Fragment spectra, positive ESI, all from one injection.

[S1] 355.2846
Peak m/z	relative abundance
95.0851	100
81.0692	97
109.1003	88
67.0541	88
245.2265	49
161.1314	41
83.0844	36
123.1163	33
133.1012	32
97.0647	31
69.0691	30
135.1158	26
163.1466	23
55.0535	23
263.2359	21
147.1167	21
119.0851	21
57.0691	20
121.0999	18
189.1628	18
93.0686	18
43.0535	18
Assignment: The ion is C21H39O4+. Retention time: 2.2 min.
Peak formulas, by exact mass: 43.0535 C3H7+; 55.0535 C4H7+; 57.0691 C4H9+; 67.0541 C5H7+; 69.0691 C5H9+; 81.0692 C6H9+; 83.0844 C6H11+; 93.0686 C7H9+; 95.0851 C7H11+; 97.0647 C6H9O+; 109.1003 C8H13+; 119.0851 C9H11+; 121.0999 C9H13+; 123.1163 C9H15+; 133.1012 C10H13+; 135.1158 C10H15+; 147.1167 C11H15+; 161.1314 C12H17+; 163.1466 C12H19+; 189.1628 C14H21+; 245.2265 C18H29+; 263.2359 C18H31O+

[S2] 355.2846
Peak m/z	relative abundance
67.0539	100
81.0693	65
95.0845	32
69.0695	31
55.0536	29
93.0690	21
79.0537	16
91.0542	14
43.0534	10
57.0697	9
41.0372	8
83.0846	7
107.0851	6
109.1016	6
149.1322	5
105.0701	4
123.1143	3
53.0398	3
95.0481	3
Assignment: Tentative: MG 18:2 (C21H38O4, [M+H]+). Retention time: 2.2 min.
Peak formulas, by exact mass: 55.0536 C4H7+; 57.0697 C4H9+; 67.0539 C5H7+; 69.0695 C5H9+; 79.0537 C6H7+; 81.0693 C6H9+; 83.0846 C6H11+; 91.0542 C7H7+; 93.0690 C7H9+; 95.0481 C6H7O+; 95.0845 C7H11+; 105.0701 C8H9+; 107.0851 C8H11+; 109.1016 C8H13+

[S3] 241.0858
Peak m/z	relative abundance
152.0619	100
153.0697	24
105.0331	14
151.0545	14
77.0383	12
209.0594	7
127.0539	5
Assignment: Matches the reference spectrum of Methyl 2-benzoylbenzoate. Formula C15H12O3, ion [M+H]+, structure COC(=O)c1ccccc1C(=O)c1ccccc1. Retention time: 2.2 min.
Peak formulas, by exact mass: 77.0383 C6H5+ phenyl; 105.0331 C7H5O+ benzoyl; 127.0539 C10H7+; 151.0545 C12H7+; 152.0619 C12H8+•; 153.0697 C12H9+; 209.0594 C14H9O2+

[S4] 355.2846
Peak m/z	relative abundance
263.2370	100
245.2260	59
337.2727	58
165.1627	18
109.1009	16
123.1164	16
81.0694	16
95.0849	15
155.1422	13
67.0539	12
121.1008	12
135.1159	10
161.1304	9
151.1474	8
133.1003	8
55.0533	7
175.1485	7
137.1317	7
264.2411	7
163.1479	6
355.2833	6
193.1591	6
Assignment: MG 18:2, C21H38O4, [M+H]+ (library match). Compound class: monoacylglycerol. Retention time: 2.2 min.
Peak formulas, by exact mass: 81.0694 C6H9+; 95.0849 C7H11+; 109.1009 C8H13+; 121.1008 C9H13+; 123.1164 C9H15+; 133.1003 C10H13+; 135.1159 C10H15+; 137.1317 C10H17+; 151.1474 C11H19+; 155.1422 C10H19O+; 163.1479 C12H19+; 165.1627 C12H21+; 175.1485 C13H19+; 245.2260 C18H29+; 263.2370 C18H31O+; 337.2727 C21H37O3+; 355.2833 precursor

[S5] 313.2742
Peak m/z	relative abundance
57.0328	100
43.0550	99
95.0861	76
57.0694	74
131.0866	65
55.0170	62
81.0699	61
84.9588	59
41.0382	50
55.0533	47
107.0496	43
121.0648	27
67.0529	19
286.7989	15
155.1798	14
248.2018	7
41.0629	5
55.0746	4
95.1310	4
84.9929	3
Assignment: C19H37O3+; most likely C19H36O3 as [M+H]+. No structure assigned. Retention time: 2.4 min.
Peak formulas, by exact mass: 41.0382 C3H5+; 43.0550 C3H7+; 55.0170 C3H3O+; 55.0533 C4H7+; 57.0328 C3H5O+; 57.0694 C4H9+; 67.0529 C5H7+; 81.0699 C6H9+; 95.0861 C7H11+; 107.0496 C7H7O+; 121.0648 C8H9O+; 155.1798 C11H23+

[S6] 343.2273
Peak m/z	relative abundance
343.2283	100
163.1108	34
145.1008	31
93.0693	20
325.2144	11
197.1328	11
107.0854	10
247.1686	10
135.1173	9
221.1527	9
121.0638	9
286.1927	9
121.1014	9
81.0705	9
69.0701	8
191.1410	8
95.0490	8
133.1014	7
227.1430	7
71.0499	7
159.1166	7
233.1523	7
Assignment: The ion is C22H31O3+. Retention time: 2.5 min.
Peak formulas, by exact mass: 69.0701 C5H9+; 71.0499 C4H7O+; 81.0705 C6H9+; 93.0693 C7H9+; 95.0490 C6H7O+; 107.0854 C8H11+; 121.0638 C8H9O+; 121.1014 C9H13+; 133.1014 C10H13+; 135.1173 C10H15+; 145.1008 C11H13+; 159.1166 C12H15+; 163.1108 C11H15O+; 191.1410 C13H19O+; 197.1328 C15H17+; 221.1527 C14H21O2+; 227.1430 C16H19O+; 233.1523 C15H21O2+; 247.1686 C16H23O2+; 286.1927 C19H26O2+•; 325.2144 C22H29O2+; 343.2283 precursor

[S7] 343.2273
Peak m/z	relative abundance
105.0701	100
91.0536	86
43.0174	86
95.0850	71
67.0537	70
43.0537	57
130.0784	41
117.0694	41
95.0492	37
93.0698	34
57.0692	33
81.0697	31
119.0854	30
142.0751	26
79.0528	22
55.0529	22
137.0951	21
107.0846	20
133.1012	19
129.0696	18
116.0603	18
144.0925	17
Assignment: The ion is C22H31O3+. Retention time: 2.5 min.
Peak formulas, by exact mass: 43.0174 C2H3O+; 43.0537 C3H7+; 55.0529 C4H7+; 57.0692 C4H9+; 67.0537 C5H7+; 79.0528 C6H7+; 81.0697 C6H9+; 91.0536 C7H7+; 93.0698 C7H9+; 95.0492 C6H7O+; 95.0850 C7H11+; 105.0701 C8H9+; 107.0846 C8H11+; 117.0694 C9H9+; 119.0854 C9H11+; 129.0696 C10H9+; 130.0784 C10H10+•; 133.1012 C10H13+; 137.0951 C9H13O+; 144.0925 C11H12+•
Structure candidates, most likely first: 0.30 Iloprost, CC#CCC(C)C(O)C=CC1C(O)CC2CC(=CCCCC(=O)O)CC21 as [M+H-H2O]+; 0.16 CCOC(=O)C=C(C)C=CC=C(C)C=CC1=C(C)C(=O)CCC1(C)C as [M+H]+; 0.04 COC(=O)C=C(C)C=CC=C(C)C=CC1=C(C)C(=O)C(C)CC1(C)C as [M+H]+; 0.50 not listed

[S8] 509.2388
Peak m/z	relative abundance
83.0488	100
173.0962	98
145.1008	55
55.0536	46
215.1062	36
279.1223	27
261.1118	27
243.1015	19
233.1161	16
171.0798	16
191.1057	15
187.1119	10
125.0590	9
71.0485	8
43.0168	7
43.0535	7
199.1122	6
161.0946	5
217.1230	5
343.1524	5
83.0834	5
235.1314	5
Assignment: C26H36O10, [M+H]+: Nortrilobolide or an isomer (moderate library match). CC=C(C)C(=O)OC1CC2C(=C1C)C1OC(=O)C(C)(O)C1(O)C(OC(=O)CCC)CC2(C)OC(C)=O. Compound class: Organic acids and derivatives / Carboxylic acids and derivatives. Retention time: 2.6 min.
Peak formulas, by exact mass: 83.0488 C5H7O+; 125.0590 C7H9O2+; 145.1008 C11H13+; 161.0946 C11H13O+; 171.0798 C12H11O+; 173.0962 C12H13O+; 187.1119 C13H15O+; 191.1057 C12H15O2+; 199.1122 C14H15O+; 215.1062 C14H15O2+; 217.1230 C14H17O2+; 233.1161 C14H17O3+; 235.1314 C14H19O3+; 243.1015 C15H15O3+; 261.1118 C15H17O4+; 279.1223 C15H19O5+; 343.1524 C20H23O5+

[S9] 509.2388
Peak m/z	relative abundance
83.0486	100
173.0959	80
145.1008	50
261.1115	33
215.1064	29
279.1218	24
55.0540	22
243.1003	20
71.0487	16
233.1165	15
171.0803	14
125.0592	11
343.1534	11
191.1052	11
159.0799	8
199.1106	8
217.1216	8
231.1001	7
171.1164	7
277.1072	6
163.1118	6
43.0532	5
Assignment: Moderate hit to Nortrilobolide, CC=C(C)C(=O)OC1CC2C(=C1C)C1OC(=O)C(C)(O)C1(O)C(OC(=O)CCC)CC2(C)OC(C)=O; C26H36O10 as [M+H]+. The formula is firmer than the structure. Retention time: 2.6 min.
Peak formulas, by exact mass: 83.0486 C5H7O+; 125.0592 C7H9O2+; 145.1008 C11H13+; 159.0799 C11H11O+; 163.1118 C11H15O+; 171.0803 C12H11O+; 171.1164 C13H15+; 173.0959 C12H13O+; 191.1052 C12H15O2+; 199.1106 C14H15O+; 215.1064 C14H15O2+; 217.1216 C14H17O2+; 233.1165 C14H17O3+; 243.1003 C15H15O3+; 261.1115 C15H17O4+; 279.1218 C15H19O5+; 343.1534 C20H23O5+

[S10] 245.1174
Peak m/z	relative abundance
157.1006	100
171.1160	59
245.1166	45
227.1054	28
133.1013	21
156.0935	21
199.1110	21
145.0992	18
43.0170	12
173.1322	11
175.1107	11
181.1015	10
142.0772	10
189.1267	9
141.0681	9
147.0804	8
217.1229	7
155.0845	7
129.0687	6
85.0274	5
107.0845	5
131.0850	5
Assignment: The ion is C15H17O3+. Retention time: 2.7 min.
Peak formulas, by exact mass: 43.0170 C2H3O+; 85.0274 C4H5O2+; 107.0845 C8H11+; 129.0687 C10H9+; 131.0850 C10H11+; 133.1013 C10H13+; 141.0681 C11H9+; 147.0804 C10H11O+; 155.0845 C12H11+; 156.0935 C12H12+•; 157.1006 C12H13+; 171.1160 C13H15+; 173.1322 C13H17+; 175.1107 C12H15O+; 181.1015 C14H13+; 189.1267 C13H17O+; 199.1110 C14H15O+; 217.1229 C14H17O2+; 227.1054 C15H15O2+; 245.1166 precursor

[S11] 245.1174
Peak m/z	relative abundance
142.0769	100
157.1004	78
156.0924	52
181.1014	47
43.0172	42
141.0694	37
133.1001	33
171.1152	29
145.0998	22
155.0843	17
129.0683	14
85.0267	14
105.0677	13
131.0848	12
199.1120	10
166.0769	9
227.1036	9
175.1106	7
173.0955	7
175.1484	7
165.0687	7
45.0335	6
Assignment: The ion is C15H17O3+. Retention time: 2.7 min.
Peak formulas, by exact mass: 43.0172 C2H3O+; 45.0335 C2H5O+; 129.0683 C10H9+; 131.0848 C10H11+; 133.1001 C10H13+; 141.0694 C11H9+; 142.0769 C11H10+•; 145.0998 C11H13+; 155.0843 C12H11+; 156.0924 C12H12+•; 157.1004 C12H13+; 165.0687 C13H9+; 171.1152 C13H15+; 173.0955 C12H13O+; 175.1106 C12H15O+; 181.1014 C14H13+; 199.1120 C14H15O+

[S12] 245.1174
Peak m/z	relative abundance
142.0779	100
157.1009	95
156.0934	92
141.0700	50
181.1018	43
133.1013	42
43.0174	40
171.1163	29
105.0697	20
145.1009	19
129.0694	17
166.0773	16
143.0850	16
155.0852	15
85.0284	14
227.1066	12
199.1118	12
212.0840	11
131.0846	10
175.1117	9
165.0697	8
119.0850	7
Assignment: The ion is C15H17O3+. Retention time: 2.7 min.
Peak formulas, by exact mass: 43.0174 C2H3O+; 85.0284 C4H5O2+; 105.0697 C8H9+; 119.0850 C9H11+; 129.0694 C10H9+; 131.0846 C10H11+; 133.1013 C10H13+; 141.0700 C11H9+; 142.0779 C11H10+•; 143.0850 C11H11+; 145.1009 C11H13+; 155.0852 C12H11+; 156.0934 C12H12+•; 157.1009 C12H13+; 165.0697 C13H9+; 166.0773 C13H10+•; 171.1163 C13H15+; 175.1117 C12H15O+; 181.1018 C14H13+; 199.1118 C14H15O+; 212.0840 C14H12O2+•; 227.1066 C15H15O2+

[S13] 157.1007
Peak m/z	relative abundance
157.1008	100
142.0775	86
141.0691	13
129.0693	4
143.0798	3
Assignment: The ion is C12H13+. Retention time: 2.7 min.
Peak formulas, by exact mass: 129.0693 C10H9+; 141.0691 C11H9+; 142.0775 C11H10+•; 157.1008 precursor

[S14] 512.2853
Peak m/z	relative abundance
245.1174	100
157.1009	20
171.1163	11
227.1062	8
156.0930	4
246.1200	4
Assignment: C26H42NO9+; most likely C26H38O9 as [M+NH4]+. No structure assigned. Likely class: Prenol lipids. Retention time: 2.8 min.
Peak formulas, by exact mass: 157.1009 C12H13+; 171.1163 C13H15+; 227.1062 C15H15O2+; 245.1174 C15H17O3+

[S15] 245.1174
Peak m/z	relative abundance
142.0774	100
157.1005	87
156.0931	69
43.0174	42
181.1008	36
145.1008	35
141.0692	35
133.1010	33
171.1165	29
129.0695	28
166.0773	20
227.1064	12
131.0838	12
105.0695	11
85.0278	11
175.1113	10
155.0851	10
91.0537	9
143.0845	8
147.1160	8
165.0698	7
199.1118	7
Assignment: The ion is C15H17O3+. Retention time: 2.8 min.
Peak formulas, by exact mass: 43.0174 C2H3O+; 85.0278 C4H5O2+; 91.0537 C7H7+; 105.0695 C8H9+; 129.0695 C10H9+; 131.0838 C10H11+; 133.1010 C10H13+; 141.0692 C11H9+; 142.0774 C11H10+•; 143.0845 C11H11+; 145.1008 C11H13+; 147.1160 C11H15+; 155.0851 C12H11+; 156.0931 C12H12+•; 157.1005 C12H13+; 165.0698 C13H9+; 166.0773 C13H10+•; 171.1165 C13H15+; 175.1113 C12H15O+; 181.1008 C14H13+; 199.1118 C14H15O+; 227.1064 C15H15O2+

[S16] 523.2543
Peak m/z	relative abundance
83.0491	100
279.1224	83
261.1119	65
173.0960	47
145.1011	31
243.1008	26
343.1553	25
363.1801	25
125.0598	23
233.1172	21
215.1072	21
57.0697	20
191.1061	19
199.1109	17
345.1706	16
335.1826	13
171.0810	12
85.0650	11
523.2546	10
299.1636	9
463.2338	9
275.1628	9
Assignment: C27H39O10+; most likely C27H38O10 as [M+H]+. No structure assigned. Retention time: 2.8 min.
Peak formulas, by exact mass: 57.0697 C4H9+; 83.0491 C5H7O+; 85.0650 C5H9O+; 125.0598 C7H9O2+; 145.1011 C11H13+; 171.0810 C12H11O+; 173.0960 C12H13O+; 191.1061 C12H15O2+; 199.1109 C14H15O+; 215.1072 C14H15O2+; 233.1172 C14H17O3+; 243.1008 C15H15O3+; 261.1119 C15H17O4+; 275.1628 C17H23O3+; 279.1224 C15H19O5+; 299.1636 C19H23O3+; 335.1826 C19H27O5+; 343.1553 C20H23O5+; 345.1706 C20H25O5+; 363.1801 C20H27O6+; 463.2338 C25H35O8+; 523.2546 precursor
Structure candidates for C27H38O10 [M+H]+, most likely first: 0.26 Trilobolide, CC=C(C)C(=O)OC1CC2C(=C1C)C1OC(=O)C(C)(O)C1(O)C(OC(=O)C(C)CC)CC2(C)OC(C)=O; 0.74 not listed

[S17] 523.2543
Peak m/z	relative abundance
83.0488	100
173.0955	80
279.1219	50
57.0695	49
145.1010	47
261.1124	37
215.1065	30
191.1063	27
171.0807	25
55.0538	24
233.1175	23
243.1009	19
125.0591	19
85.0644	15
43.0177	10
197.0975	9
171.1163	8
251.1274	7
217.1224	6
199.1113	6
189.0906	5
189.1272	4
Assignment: C27H39O10+; most likely C27H38O10 as [M+H]+. No structure assigned. Retention time: 2.8 min.
Peak formulas, by exact mass: 43.0177 C2H3O+; 55.0538 C4H7+; 57.0695 C4H9+; 83.0488 C5H7O+; 85.0644 C5H9O+; 125.0591 C7H9O2+; 145.1010 C11H13+; 171.0807 C12H11O+; 171.1163 C13H15+; 173.0955 C12H13O+; 189.0906 C12H13O2+; 189.1272 C13H17O+; 191.1063 C12H15O2+; 199.1113 C14H15O+; 215.1065 C14H15O2+; 217.1224 C14H17O2+; 233.1175 C14H17O3+; 243.1009 C15H15O3+; 251.1274 C14H19O4+; 261.1124 C15H17O4+; 279.1219 C15H19O5+
Structure candidates for C27H38O10 [M+H]+, most likely first: 0.26 Trilobolide, CC=C(C)C(=O)OC1CC2C(=C1C)C1OC(=O)C(C)(O)C1(O)C(OC(=O)C(C)CC)CC2(C)OC(C)=O; 0.74 not listed

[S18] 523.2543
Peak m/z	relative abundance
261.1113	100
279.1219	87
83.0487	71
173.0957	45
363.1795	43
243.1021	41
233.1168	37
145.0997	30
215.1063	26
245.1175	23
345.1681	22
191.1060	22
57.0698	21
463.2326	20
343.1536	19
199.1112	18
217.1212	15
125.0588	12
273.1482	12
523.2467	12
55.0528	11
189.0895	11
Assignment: C27H39O10+; most likely C27H38O10 as [M+H]+. No structure assigned. Retention time: 2.8 min.
Peak formulas, by exact mass: 55.0528 C4H7+; 57.0698 C4H9+; 83.0487 C5H7O+; 125.0588 C7H9O2+; 145.0997 C11H13+; 173.0957 C12H13O+; 189.0895 C12H13O2+; 191.1060 C12H15O2+; 199.1112 C14H15O+; 215.1063 C14H15O2+; 217.1212 C14H17O2+; 233.1168 C14H17O3+; 243.1021 C15H15O3+; 245.1175 C15H17O3+; 261.1113 C15H17O4+; 273.1482 C17H21O3+; 279.1219 C15H19O5+; 343.1536 C20H23O5+; 345.1681 C20H25O5+; 363.1795 C20H27O6+; 463.2326 C25H35O8+; 523.2467 precursor
Structure candidates for C27H38O10 [M+H]+, most likely first: 0.26 Trilobolide, CC=C(C)C(=O)OC1CC2C(=C1C)C1OC(=O)C(C)(O)C1(O)C(OC(=O)C(C)CC)CC2(C)OC(C)=O; 0.74 not listed

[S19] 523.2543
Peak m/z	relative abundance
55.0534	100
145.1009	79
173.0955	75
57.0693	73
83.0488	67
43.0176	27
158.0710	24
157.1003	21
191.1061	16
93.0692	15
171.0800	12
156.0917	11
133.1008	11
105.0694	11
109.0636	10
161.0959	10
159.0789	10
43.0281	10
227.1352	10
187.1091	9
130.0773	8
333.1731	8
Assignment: C27H39O10+; most likely C27H38O10 as [M+H]+. No structure assigned. Retention time: 2.8 min.
Peak formulas, by exact mass: 43.0176 C2H3O+; 55.0534 C4H7+; 57.0693 C4H9+; 83.0488 C5H7O+; 93.0692 C7H9+; 105.0694 C8H9+; 109.0636 C7H9O+; 133.1008 C10H13+; 145.1009 C11H13+; 156.0917 C12H12+•; 157.1003 C12H13+; 158.0710 C11H10O+•; 159.0789 C11H11O+; 161.0959 C11H13O+; 171.0800 C12H11O+; 173.0955 C12H13O+; 191.1061 C12H15O2+
Structure candidates for C27H38O10 [M+H]+, most likely first: 0.20 Trilobolide, CC=C(C)C(=O)OC1CC2C(=C1C)C1OC(=O)C(C)(O)C1(O)C(OC(=O)C(C)CC)CC2(C)OC(C)=O; 0.03 C=C(C)C1(O)C(OC(=O)C(C)CC)CC2C(OC(C)=O)C(OC(=O)C=C(C)C)C(O)C3C(=O)OC1C23C; 0.77 not listed

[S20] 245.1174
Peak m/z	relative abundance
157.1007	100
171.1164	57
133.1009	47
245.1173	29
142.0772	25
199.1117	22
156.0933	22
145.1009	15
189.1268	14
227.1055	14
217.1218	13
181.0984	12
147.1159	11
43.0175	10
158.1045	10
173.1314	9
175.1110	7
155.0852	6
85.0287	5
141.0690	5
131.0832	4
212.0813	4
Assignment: The ion is C15H17O3+. Retention time: 2.9 min.
Peak formulas, by exact mass: 43.0175 C2H3O+; 85.0287 C4H5O2+; 133.1009 C10H13+; 141.0690 C11H9+; 142.0772 C11H10+•; 145.1009 C11H13+; 147.1159 C11H15+; 155.0852 C12H11+; 156.0933 C12H12+•; 157.1007 C12H13+; 171.1164 C13H15+; 173.1314 C13H17+; 175.1110 C12H15O+; 189.1268 C13H17O+; 199.1117 C14H15O+; 217.1218 C14H17O2+; 227.1055 C15H15O2+; 245.1173 precursor

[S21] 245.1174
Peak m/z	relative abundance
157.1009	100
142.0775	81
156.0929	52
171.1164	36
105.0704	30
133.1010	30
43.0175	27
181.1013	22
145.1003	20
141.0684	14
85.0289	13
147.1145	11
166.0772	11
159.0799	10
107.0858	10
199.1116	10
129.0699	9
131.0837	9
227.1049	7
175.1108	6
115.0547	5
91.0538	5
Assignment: The ion is C15H17O3+. Retention time: 2.9 min.
Peak formulas, by exact mass: 43.0175 C2H3O+; 85.0289 C4H5O2+; 91.0538 C7H7+; 105.0704 C8H9+; 107.0858 C8H11+; 115.0547 C9H7+; 129.0699 C10H9+; 133.1010 C10H13+; 141.0684 C11H9+; 142.0775 C11H10+•; 145.1003 C11H13+; 156.0929 C12H12+•; 157.1009 C12H13+; 159.0799 C11H11O+; 166.0772 C13H10+•; 171.1164 C13H15+; 175.1108 C12H15O+; 181.1013 C14H13+; 199.1116 C14H15O+; 227.1049 C15H15O2+

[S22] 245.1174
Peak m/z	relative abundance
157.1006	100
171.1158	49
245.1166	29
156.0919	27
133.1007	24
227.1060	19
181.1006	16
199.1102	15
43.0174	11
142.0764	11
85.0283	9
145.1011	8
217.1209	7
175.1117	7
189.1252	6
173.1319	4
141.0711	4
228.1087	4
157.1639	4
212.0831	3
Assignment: The ion is C15H17O3+. Retention time: 3.0 min.
Peak formulas, by exact mass: 43.0174 C2H3O+; 85.0283 C4H5O2+; 133.1007 C10H13+; 142.0764 C11H10+•; 145.1011 C11H13+; 156.0919 C12H12+•; 157.1006 C12H13+; 171.1158 C13H15+; 173.1319 C13H17+; 175.1117 C12H15O+; 181.1006 C14H13+; 199.1102 C14H15O+; 217.1209 C14H17O2+; 227.1060 C15H15O2+; 245.1166 precursor

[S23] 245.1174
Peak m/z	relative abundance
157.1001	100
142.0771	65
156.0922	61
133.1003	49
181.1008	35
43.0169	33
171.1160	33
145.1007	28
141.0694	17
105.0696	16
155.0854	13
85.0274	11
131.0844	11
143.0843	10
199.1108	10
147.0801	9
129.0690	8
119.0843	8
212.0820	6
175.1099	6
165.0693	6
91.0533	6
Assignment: The ion is C15H17O3+. Retention time: 3.0 min.
Peak formulas, by exact mass: 43.0169 C2H3O+; 85.0274 C4H5O2+; 91.0533 C7H7+; 105.0696 C8H9+; 119.0843 C9H11+; 129.0690 C10H9+; 131.0844 C10H11+; 133.1003 C10H13+; 141.0694 C11H9+; 142.0771 C11H10+•; 143.0843 C11H11+; 145.1007 C11H13+; 147.0801 C10H11O+; 155.0854 C12H11+; 156.0922 C12H12+•; 157.1001 C12H13+; 165.0693 C13H9+; 171.1160 C13H15+; 175.1099 C12H15O+; 181.1008 C14H13+; 199.1108 C14H15O+

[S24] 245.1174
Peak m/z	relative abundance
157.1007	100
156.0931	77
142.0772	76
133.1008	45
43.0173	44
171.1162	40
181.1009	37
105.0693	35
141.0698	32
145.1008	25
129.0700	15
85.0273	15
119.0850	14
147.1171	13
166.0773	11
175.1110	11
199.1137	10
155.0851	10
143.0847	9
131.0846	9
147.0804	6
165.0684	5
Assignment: The ion is C15H17O3+. Retention time: 3.0 min.
Peak formulas, by exact mass: 43.0173 C2H3O+; 85.0273 C4H5O2+; 105.0693 C8H9+; 119.0850 C9H11+; 129.0700 C10H9+; 131.0846 C10H11+; 133.1008 C10H13+; 141.0698 C11H9+; 142.0772 C11H10+•; 143.0847 C11H11+; 145.1008 C11H13+; 147.0804 C10H11O+; 147.1171 C11H15+; 155.0851 C12H11+; 156.0931 C12H12+•; 157.1007 C12H13+; 165.0684 C13H9+; 166.0773 C13H10+•; 171.1162 C13H15+; 175.1110 C12H15O+; 181.1009 C14H13+

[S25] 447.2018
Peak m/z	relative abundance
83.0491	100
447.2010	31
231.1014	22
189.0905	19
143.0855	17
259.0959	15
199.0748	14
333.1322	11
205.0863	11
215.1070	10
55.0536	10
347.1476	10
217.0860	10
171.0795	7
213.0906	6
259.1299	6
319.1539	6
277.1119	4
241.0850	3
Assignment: C24H31O8+; most likely C24H30O8 as [M+H]+. No structure assigned. Retention time: 3.1 min.
Peak formulas, by exact mass: 55.0536 C4H7+; 83.0491 C5H7O+; 143.0855 C11H11+; 171.0795 C12H11O+; 189.0905 C12H13O2+; 199.0748 C13H11O2+; 205.0863 C12H13O3+; 213.0906 C14H13O2+; 215.1070 C14H15O2+; 217.0860 C13H13O3+; 231.1014 C14H15O3+; 259.0959 C15H15O4+; 319.1539 C18H23O5+; 333.1322 C18H21O6+; 347.1476 C19H23O6+; 447.2010 precursor

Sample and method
Species: Thapsia garganica
Preparation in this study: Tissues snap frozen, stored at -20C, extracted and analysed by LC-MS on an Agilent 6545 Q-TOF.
Project: Thapsia Chemical Defense
